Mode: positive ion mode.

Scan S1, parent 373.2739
(137.0589, 51) [C8H9O2+],
(145.1009, 59) [C11H13+],
(147.1170, 41) [C11H15+],
(177.0547, 100) [C10H9O3+],
(309.2585, 26),
(325.2523, 51) [C23H33O+ (loss of CH4O2)],
(326.2549, 28),
(353.2467, 28),
(355.2608, 31) [C24H35O2+ (loss of H2O)],
(371.2572, 62)
Call: Ion formula C24H37O3+; adduct and structure open. Observed at 3.9 min.
Candidates for C24H38O4 [M+H-H2O]+, with the chance of each: 12-Ketolithocholic acid, CC(CCC(=O)O)C1CCC2C3CCC4CC(O)CCC4(C)C3CC(=O)C12C (0.15); 7beta-Hydroxy-12-oxo-5beta-cholan-24-oic Acid, CC(CCC(=O)O)C1CCC2C3C(O)CC4CCCCC4(C)C3CC(=O)C12C (0.03); none of these (0.82)

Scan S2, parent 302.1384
(112.0749, 19) [C6H10NO+],
(121.1025, 12),
(141.0694, 20) [C11H9+],
(142.0709, 22),
(169.0643, 23) [C12H9O+],
(175.0380, 100) [C10H7O3+],
(176.0441, 14),
(180.1044, 15),
(215.0715, 23) [C16H9N+•],
(300.1612, 25)
Call: Ion formula C17H20NO4+; adduct and structure open. Observed at 3.4 min.
Candidates for C17H19NO4 [M+H]+, with the chance of each: 9-O-Demethylhomolycorine, COc1cc2c(cc1O)C(=O)OC1CC=C3CCN(C)C3C21 (0.09); O=C(c1coc2ccc(O)c(CN3CCOCC3)c12)C1CC1 (0.07); none of these (0.84)

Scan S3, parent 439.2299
(89.0583, 6),
(133.0857, 4) [C6H13O3+],
(177.1630, 5) [C13H21+],
(199.1679, 35) [C12H23O2+],
(200.1715, 5),
(299.2569, 5) [C18H35O3+],
(319.1894, 4) [C19H27O4+],
(379.2098, 18) [C21H31O6+ (loss of H5NaO2)],
(437.2497, 16),
(439.2302, 100) [precursor]
Call: Ion C21H36NaO8+, likely [M+Na]+ of C21H36O8; structure open. Class: Carboxylic acids and derivatives. Observed at 4.5 min.
Candidates for C21H36O8 [M+Na]+, with the chance of each: [(2S,3S,4R)-2,3,4-triacetyloxytridecyl] acetate, CCCCCCCCCC(OC(C)=O)C(OC(C)=O)C(COC(C)=O)OC(C)=O (0.16); [7-acetyloxy-4,4-bis(3-acetyloxypropyl)heptyl] acetate, CC(=O)OCCCC(CCCOC(C)=O)(CCCOC(C)=O)CCCOC(C)=O (0.09); none of these (0.75)

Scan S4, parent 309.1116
(107.0484, 5) [C7H7O+],
(119.0485, 31) [C8H7O+ (*C=Cc1ccc(O)cc1)],
(121.0634, 5) [C8H9O+ (*C=Cc1ccc(O)cc1)],
(131.0490, 11) [C9H7O+],
(147.0435, 100) [C9H7O2+ coumaroyl acylium],
(148.0466, 7),
(189.0540, 6) [C11H9O3+ (*C(=O)CC(=O)C=Cc1ccc(O)cc1)],
(225.0905, 46) [C15H13O2+ (loss of C4H4O2)],
(226.0940, 9),
(309.1118, 33) [precursor]
Call: Putatively Bisdemethoxycurcumin (C19H16O4, [M+H]+): O=C(C=Cc1ccc(O)cc1)CC(=O)C=Cc1ccc(O)cc1. Belongs to Phenylpropanoids and polyketides > Diarylheptanoids. Observed at 3.9 min.

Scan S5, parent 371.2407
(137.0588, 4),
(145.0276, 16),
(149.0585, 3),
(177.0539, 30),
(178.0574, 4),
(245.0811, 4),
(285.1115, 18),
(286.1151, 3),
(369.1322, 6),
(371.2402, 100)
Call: Unknown. Observed at 4.4 min.

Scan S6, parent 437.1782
(105.0688, 13) [C8H9+],
(175.1108, 23) [C12H15O+],
(235.1345, 43),
(317.1357, 17) [C16H22NaO5+],
(365.2848, 12),
(377.1555, 65) [C18H26NaO7+ (loss of C2H4O2)],
(378.1599, 13),
(383.2947, 14),
(401.3099, 17),
(437.1789, 100) [precursor]
Call: Ion formula C20H30NaO9+; adduct and structure open. Observed at 3.2 min.

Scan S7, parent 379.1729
(79.0529, 18),
(93.0691, 17) [C7H9+],
(121.1001, 100) [C9H13+],
(161.1312, 13) [C12H17+],
(177.1237, 11) [C10H18NaO+],
(237.1467, 22) [C14H21O3+],
(301.1670, 33),
(319.1522, 28) [C18H23O5+ (loss of H5NaO2)],
(321.1651, 60) [C16H26NaO5+ (loss of C2H2O2)],
(379.1719, 38) [precursor]
Call: Ion C18H28NaO7+, likely [M+Na]+ of C18H28O7; structure open. Class: Carboxylic acids and derivatives. Observed at 3.5 min.

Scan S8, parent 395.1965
(107.0486, 16) [C7H7O+],
(229.1336, 14) [C14H17N2O+],
(230.1362, 2),
(271.1230, 3),
(272.1284, 2),
(287.1392, 4),
(289.1545, 100) [C16H21N2O3+],
(290.1570, 17),
(393.1830, 9),
(395.1958, 37) [precursor]
Call: Ion C23H27N2O4+, likely [M+H]+ of C23H26N2O4; structure open. Observed at 3.3 min.

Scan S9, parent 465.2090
(95.0483, 5) [C6H7O+],
(119.0854, 11) [C9H11+],
(131.0846, 6) [C10H11+],
(145.0996, 10),
(185.1350, 5),
(203.1449, 6),
(345.1685, 8) [C20H25O5+],
(405.1859, 24) [C20H30NaO7+ (loss of C2H4O2)],
(407.2000, 6),
(465.2083, 100) [precursor]
Call: Ion formula C22H34NaO9+; adduct and structure open. Observed at 3.6 min.

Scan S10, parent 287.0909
(109.0627, 15),
(121.0643, 34) [C8H9O+],
(123.0437, 18) [C7H7O2+],
(137.0594, 35) [C8H9O2+],
(151.0405, 18),
(179.0337, 33) [C9H7O4+],
(239.0759, 7),
(241.0851, 11) [C15H13O3+ (loss of CH2O2)],
(269.0818, 23),
(287.0910, 100) [precursor]
Call: Ion C16H15O5+, likely [M+H]+ of C16H14O5; structure open. Observed at 3.5 min.
Candidates for C16H14O5 [M+H]+, with the chance of each: 2,3-dihydrobiochanin A, COc1ccc(C2COc3cc(O)cc(O)c3C2=O)cc1 (0.47); none of these (0.53)

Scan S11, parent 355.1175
(119.0482, 26) [C8H7O+],
(133.0278, 30) [C8H5O2+],
(137.0578, 56),
(147.0427, 100) [C9H7O2+],
(161.0219, 21) [C9H5O3+],
(161.0589, 13) [C10H9O2+],
(193.0495, 76) [C10H9O4+],
(259.0950, 13) [C15H15O4+ (loss of C5H4O2)],
(271.0963, 31) [C16H15O4+ (loss of C4H4O2)],
(355.1161, 30) [precursor]
Call: Ion C20H19O6+, likely [M+H]+ of C20H18O6; structure open. Observed at 3.5 min.

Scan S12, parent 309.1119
(91.0529, 5) [C7H7+ benzyl/tropylium],
(107.0487, 4) [C7H7O+],
(119.0481, 25) [C8H7O+ (*C=Cc1ccc(O)cc1)],
(121.0646, 4) [C8H9O+ (*C=Cc1ccc(O)cc1)],
(131.0481, 5) [C9H7O+],
(143.1065, 4),
(147.0436, 100) [C9H7O2+ coumaroyl acylium],
(148.0469, 8),
(225.0887, 18),
(309.1119, 19) [precursor]
Call: Level 2: Bisdemethoxycurcumin | C19H16O4 | [M+H]+ | O=C(C=Cc1ccc(O)cc1)CC(=O)C=Cc1ccc(O)cc1 Regioisomers cannot be ruled out by MS2. Class: Phenylpropanoids and polyketides / Diarylheptanoids. Observed at 3.1 min.

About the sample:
Source: Homo sapiens
Mass spectrometer: maXis
Preparation in this study: Fecal samples extracted with ethanol; C18 reversed-phase UPLC on a Bruker maXis Impact, positive-mode LC-MS/MS.
Study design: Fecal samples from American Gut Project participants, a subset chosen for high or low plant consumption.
Material: feces
Extract: ethanol
Method: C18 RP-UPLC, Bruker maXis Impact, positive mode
Project: AGP high/low plant consumption subset
Tags: fecal, human
